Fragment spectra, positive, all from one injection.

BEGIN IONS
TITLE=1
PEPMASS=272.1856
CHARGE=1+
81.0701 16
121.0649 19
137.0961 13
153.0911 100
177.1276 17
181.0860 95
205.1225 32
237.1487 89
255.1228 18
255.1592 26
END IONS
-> C14H26NO4+; most likely C14H22O4 as [M+NH4]+. No structure assigned. (p = 0.99). RT = 9.1 min.
Assigned peaks: m/z 81.0701 C6H9+; m/z 121.0649 C8H9O+; m/z 137.0961 C9H13O+; m/z 153.0911 C9H13O2+; m/z 177.1276 C12H17O+ (loss of C2H9NO3); m/z 205.1225 C13H17O2+ (loss of CH9NO2); m/z 237.1487 C14H21O3+ (loss of H2O + NH3); m/z 255.1592 C14H23O4+ (loss of NH3)

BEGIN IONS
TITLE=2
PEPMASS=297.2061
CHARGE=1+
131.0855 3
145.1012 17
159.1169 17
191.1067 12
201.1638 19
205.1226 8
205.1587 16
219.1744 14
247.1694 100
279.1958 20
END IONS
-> Composition C17H29O4+; not identified further. (p = 1.00). RT = 9.1 min.
Assigned peaks: m/z 145.1012 C11H13+; m/z 159.1169 C12H15+; m/z 201.1638 C15H21+ (loss of C2H8O4); m/z 205.1587 C14H21O+ (loss of C3H8O3); m/z 219.1744 C15H23O+ (loss of C2H6O3); m/z 247.1694 C16H23O2+ (loss of CH6O2); m/z 279.1958 C17H27O3+ (loss of H2O)

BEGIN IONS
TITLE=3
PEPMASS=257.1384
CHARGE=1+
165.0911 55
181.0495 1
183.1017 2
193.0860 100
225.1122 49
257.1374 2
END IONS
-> C13H21O5+; most likely C13H20O5 as [M+H]+. No structure assigned. (p = 0.98). RT = 9.1 min.
Assigned peaks: m/z 165.0911 C10H13O2+ (loss of C3H8O3); m/z 193.0860 C11H13O3+ (loss of C2H8O2); m/z 225.1122 C12H17O4+ (loss of CH4O); m/z 257.1374 precursor

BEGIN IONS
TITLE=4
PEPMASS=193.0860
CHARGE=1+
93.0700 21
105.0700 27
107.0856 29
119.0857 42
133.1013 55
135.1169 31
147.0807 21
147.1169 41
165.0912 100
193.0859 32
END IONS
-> Composition C11H13O3+; not identified further. (p = 1.00) May be an in-source fragment of scan 3. RT = 9.1 min.
Assigned peaks: m/z 93.0700 C7H9+; m/z 105.0700 C8H9+ (loss of C3H4O3); m/z 107.0856 C8H11+ (loss of C3H2O3); m/z 119.0857 C9H11+ (loss of C2H2O3); m/z 147.0807 C10H11O+ (loss of CH2O2); m/z 165.0912 C10H13O2+ (loss of CO); m/z 193.0859 precursor

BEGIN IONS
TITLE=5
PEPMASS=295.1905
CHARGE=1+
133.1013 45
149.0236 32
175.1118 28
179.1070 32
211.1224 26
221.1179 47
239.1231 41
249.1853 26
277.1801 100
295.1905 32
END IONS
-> C17H27O4+; most likely C17H26O4 as [M+H]+. No structure assigned. (p = 0.91). RT = 9.1 min.
Assigned peaks: m/z 133.1013 C10H13+; m/z 149.0236 C8H5O3+; m/z 175.1118 C12H15O+; m/z 179.1070 C11H15O2+; m/z 221.1179 C13H17O3+ (loss of C4H10O); m/z 249.1853 C16H25O2+ (loss of CH2O2); m/z 277.1801 C17H25O3+ (loss of H2O); m/z 295.1905 precursor
Structure candidates for C17H26O4 [M+H]+, most likely first: CC(C)(C)C1=CC(O)(CCC(=O)O)C=C(C(C)(C)C)C1=O: 14%; not listed: 86%

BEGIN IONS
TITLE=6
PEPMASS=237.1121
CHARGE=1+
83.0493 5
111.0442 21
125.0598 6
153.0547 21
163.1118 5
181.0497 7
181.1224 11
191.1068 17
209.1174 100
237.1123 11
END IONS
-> Composition C13H17O4+; not identified further. (p = 0.99). RT = 9.1 min.
Assigned peaks: m/z 83.0493 C5H7O+; m/z 111.0442 C6H7O2+; m/z 125.0598 C7H9O2+; m/z 153.0547 C8H9O3+ (loss of C5H8O); m/z 163.1118 C11H15O+ (loss of C2H2O3); m/z 181.0497 C9H9O4+ (loss of C4H8); m/z 181.1224 C11H17O2+ (loss of C2O2); m/z 191.1068 C12H15O2+ (loss of CH2O2); m/z 209.1174 C12H17O3+ (loss of CO); m/z 237.1123 precursor

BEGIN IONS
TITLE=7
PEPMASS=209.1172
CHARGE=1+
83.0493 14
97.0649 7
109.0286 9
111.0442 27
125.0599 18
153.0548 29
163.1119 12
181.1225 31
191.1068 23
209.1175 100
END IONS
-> Composition C12H17O3+; not identified further. (p = 1.00). RT = 9.2 min.
Assigned peaks: m/z 83.0493 C5H7O+; m/z 97.0649 C6H9O+; m/z 109.0286 C6H5O2+; m/z 111.0442 C6H7O2+ (loss of C6H10O); m/z 125.0599 C7H9O2+ (loss of C5H8O); m/z 153.0548 C8H9O3+ (loss of C4H8); m/z 163.1119 C11H15O+ (loss of CH2O2); m/z 181.1225 C11H17O2+ (loss of CO); m/z 191.1068 C12H15O2+ (loss of H2O); m/z 209.1175 precursor

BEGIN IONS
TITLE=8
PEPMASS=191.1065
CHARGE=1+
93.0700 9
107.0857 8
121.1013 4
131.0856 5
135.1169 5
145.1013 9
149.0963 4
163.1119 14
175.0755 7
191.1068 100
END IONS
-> Composition C12H15O2+; not identified further. (p = 1.00) May be an in-source fragment of scan 6. RT = 9.2 min.
Assigned peaks: m/z 93.0700 C7H9+ (loss of C5H6O2); m/z 107.0857 C8H11+ (loss of C4H4O2); m/z 121.1013 C9H13+ (loss of C3H2O2); m/z 131.0856 C10H11+ (loss of C2H4O2); m/z 135.1169 C10H15+ (loss of C2O2); m/z 145.1013 C11H13+ (loss of CH2O2); m/z 149.0963 C10H13O+ (loss of C2H2O); m/z 163.1119 C11H15O+ (loss of CO); m/z 175.0755 C11H11O2+ (loss of CH4); m/z 191.1068 precursor

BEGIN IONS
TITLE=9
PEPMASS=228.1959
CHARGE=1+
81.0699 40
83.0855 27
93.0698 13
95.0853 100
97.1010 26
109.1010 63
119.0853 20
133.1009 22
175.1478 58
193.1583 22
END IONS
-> Composition C13H26NO2+; not identified further. Likely class: Fatty Acyls. (p = 1.00). RT = 9.2 min.
Assigned peaks: m/z 81.0699 C6H9+; m/z 83.0855 C6H11+; m/z 93.0698 C7H9+; m/z 95.0853 C7H11+; m/z 97.1010 C7H13+; m/z 109.1010 C8H13+; m/z 119.0853 C9H11+; m/z 133.1009 C10H13+ (loss of C3H13NO2); m/z 175.1478 C13H19+ (loss of 2 H2O + NH3); m/z 193.1583 C13H21O+ (loss of H2O + NH3)

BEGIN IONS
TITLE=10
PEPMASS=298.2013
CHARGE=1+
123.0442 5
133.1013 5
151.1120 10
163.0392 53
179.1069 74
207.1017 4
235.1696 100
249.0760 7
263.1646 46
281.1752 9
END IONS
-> C16H28NO4+; most likely C16H24O4 as [M+NH4]+. No structure assigned. (p = 0.95). RT = 9.2 min.
Assigned peaks: m/z 123.0442 C7H7O2+; m/z 133.1013 C10H13+; m/z 151.1120 C10H15O+; m/z 163.0392 C9H7O3+; m/z 179.1069 C11H15O2+; m/z 235.1696 C15H23O2+ (loss of CH5NO2); m/z 263.1646 C16H23O3+ (loss of H2O + NH3); m/z 281.1752 C16H25O4+ (loss of NH3)

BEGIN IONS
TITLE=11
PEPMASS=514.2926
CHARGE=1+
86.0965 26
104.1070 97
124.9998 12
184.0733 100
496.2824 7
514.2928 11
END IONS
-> LPC 18:5, C26H44NO7P, [M+H]+; lysophosphatidylcholine by its class-specific fragments. Double-bond position and branching are not determined. RT = 9.2 min.
Assigned peaks: m/z 86.0965 C5H12N+; m/z 104.1070 C5H14NO+; m/z 124.9998 C2H6O4P+; m/z 184.0733 C5H15NO4P+; m/z 496.2824 C26H43NO6P+ (loss of H2O); m/z 514.2928 precursor

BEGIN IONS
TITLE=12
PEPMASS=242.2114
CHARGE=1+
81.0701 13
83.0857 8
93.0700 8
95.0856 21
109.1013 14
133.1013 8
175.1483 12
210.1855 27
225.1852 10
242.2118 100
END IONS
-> Composition C14H28NO2+; not identified further. (p = 1.00). RT = 9.2 min.
Assigned peaks: m/z 81.0701 C6H9+; m/z 83.0857 C6H11+; m/z 93.0700 C7H9+; m/z 95.0856 C7H11+; m/z 109.1013 C8H13+; m/z 133.1013 C10H13+; m/z 175.1483 C13H19+ (loss of CH9NO2); m/z 210.1855 C13H24NO+ (loss of CH4O); m/z 225.1852 C14H25O2+ (loss of NH3); m/z 242.2118 precursor

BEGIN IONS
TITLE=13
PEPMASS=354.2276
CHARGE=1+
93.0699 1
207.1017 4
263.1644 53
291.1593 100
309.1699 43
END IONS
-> Composition C19H32NO5+; not identified further. (p = 0.99). RT = 9.2 min.
Assigned peaks: m/z 207.1017 C12H15O3+; m/z 263.1644 C16H23O3+ (loss of C3H9NO2); m/z 291.1593 C17H23O4+ (loss of C2H9NO); m/z 309.1699 C17H25O5+ (loss of C2H7N)

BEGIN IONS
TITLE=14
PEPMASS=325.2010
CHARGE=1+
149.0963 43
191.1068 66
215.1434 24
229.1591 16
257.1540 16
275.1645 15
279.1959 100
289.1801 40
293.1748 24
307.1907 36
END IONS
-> Composition C18H29O5+; not identified further. (p = 1.00). RT = 9.2 min.
Assigned peaks: m/z 149.0963 C10H13O+; m/z 191.1068 C12H15O2+; m/z 215.1434 C15H19O+; m/z 229.1591 C16H21O+ (loss of C2H8O4); m/z 257.1540 C17H21O2+ (loss of CH8O3); m/z 275.1645 C17H23O3+ (loss of CH6O2); m/z 279.1959 C17H27O3+ (loss of CH2O2); m/z 289.1801 C18H25O3+ (loss of 2 H2O); m/z 293.1748 C17H25O4+ (loss of CH4O); m/z 307.1907 C18H27O4+ (loss of H2O)

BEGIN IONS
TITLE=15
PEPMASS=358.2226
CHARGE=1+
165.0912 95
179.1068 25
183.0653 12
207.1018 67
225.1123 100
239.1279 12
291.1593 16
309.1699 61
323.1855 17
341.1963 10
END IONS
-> C18H32NO6+; most likely C18H28O6 as [M+NH4]+. No structure assigned. (p = 0.99). RT = 9.3 min.
Assigned peaks: m/z 165.0912 C10H13O2+; m/z 179.1068 C11H15O2+; m/z 183.0653 C9H11O4+; m/z 225.1123 C12H17O4+; m/z 239.1279 C13H19O4+; m/z 291.1593 C17H23O4+ (loss of CH9NO2); m/z 309.1699 C17H25O5+ (loss of CH7NO); m/z 323.1855 C18H27O5+ (loss of H2O + NH3); m/z 341.1963 C18H29O6+ (loss of NH3)

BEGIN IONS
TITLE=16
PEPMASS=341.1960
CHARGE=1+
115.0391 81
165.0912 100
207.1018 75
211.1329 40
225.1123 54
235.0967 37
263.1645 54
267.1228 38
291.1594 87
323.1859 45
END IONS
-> Composition C18H29O6+; not identified further. (p = 0.99). RT = 9.3 min.
Assigned peaks: m/z 115.0391 C5H7O3+; m/z 165.0912 C10H13O2+; m/z 207.1018 C12H15O3+; m/z 211.1329 C12H19O3+; m/z 225.1123 C12H17O4+; m/z 263.1645 C16H23O3+ (loss of C2H6O3); m/z 267.1228 C14H19O5+ (loss of C4H10O); m/z 291.1594 C17H23O4+ (loss of CH6O2); m/z 323.1859 C18H27O5+ (loss of H2O)

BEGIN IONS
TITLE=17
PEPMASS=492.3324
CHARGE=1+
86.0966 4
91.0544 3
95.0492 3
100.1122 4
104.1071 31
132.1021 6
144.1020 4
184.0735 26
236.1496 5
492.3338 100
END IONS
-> Lipid: LDGTS 18:5 (C28H45NO6, [M+H]+). RT = 9.3 min.
Assigned peaks: m/z 91.0544 C7H7+; m/z 95.0492 C6H7O+; m/z 100.1122 C6H14N+; m/z 132.1021 C6H14NO2+; m/z 144.1020 C7H14NO2+; m/z 236.1496 C10H22NO5+; m/z 492.3338 precursor

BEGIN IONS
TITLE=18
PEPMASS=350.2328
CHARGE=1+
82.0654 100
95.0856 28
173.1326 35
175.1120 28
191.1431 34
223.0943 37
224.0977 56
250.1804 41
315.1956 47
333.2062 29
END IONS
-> Composition C20H32NO4+; not identified further. (p = 1.00). RT = 9.3 min.
Assigned peaks: m/z 82.0654 C5H8N+; m/z 95.0856 C7H11+; m/z 173.1326 C13H17+; m/z 175.1120 C12H15O+; m/z 191.1431 C13H19O+; m/z 250.1804 C15H24NO2+; m/z 315.1956 C20H27O3+ (loss of H2O + NH3); m/z 333.2062 C20H29O4+ (loss of NH3)

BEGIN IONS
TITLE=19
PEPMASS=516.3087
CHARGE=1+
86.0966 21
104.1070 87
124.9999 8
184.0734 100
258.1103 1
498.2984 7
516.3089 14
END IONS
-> [M+H]+ of LPC 18:4, C26H46NO7P (rule-based lipid annotation). Double-bond position and branching are not determined. RT = 9.3 min.
Assigned peaks: m/z 86.0966 C5H12N+; m/z 104.1070 C5H14NO+; m/z 124.9999 C2H6O4P+; m/z 184.0734 C5H15NO4P+; m/z 498.2984 C26H45NO6P+ (loss of H2O); m/z 516.3089 precursor

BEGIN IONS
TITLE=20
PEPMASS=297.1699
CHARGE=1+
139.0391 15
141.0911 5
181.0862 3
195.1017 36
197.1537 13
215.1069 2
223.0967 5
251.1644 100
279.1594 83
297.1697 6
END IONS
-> C16H25O5+; most likely C16H24O5 as [M+H]+. No structure assigned. (p = 0.99). RT = 9.4 min.
Assigned peaks: m/z 139.0391 C7H7O3+; m/z 141.0911 C8H13O2+; m/z 195.1017 C11H15O3+; m/z 197.1537 C12H21O2+; m/z 223.0967 C12H15O4+ (loss of C4H10O); m/z 251.1644 C15H23O3+ (loss of CH2O2); m/z 279.1594 C16H23O4+ (loss of H2O); m/z 297.1697 precursor

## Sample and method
Source given for the study: Ocean Environmental Samples
Mass spectrometer: Q Exactive
Sample: method: Q Exactive LC-MS
Project: 220420 PlumesBlooms EnvMetabOrbi
Accession: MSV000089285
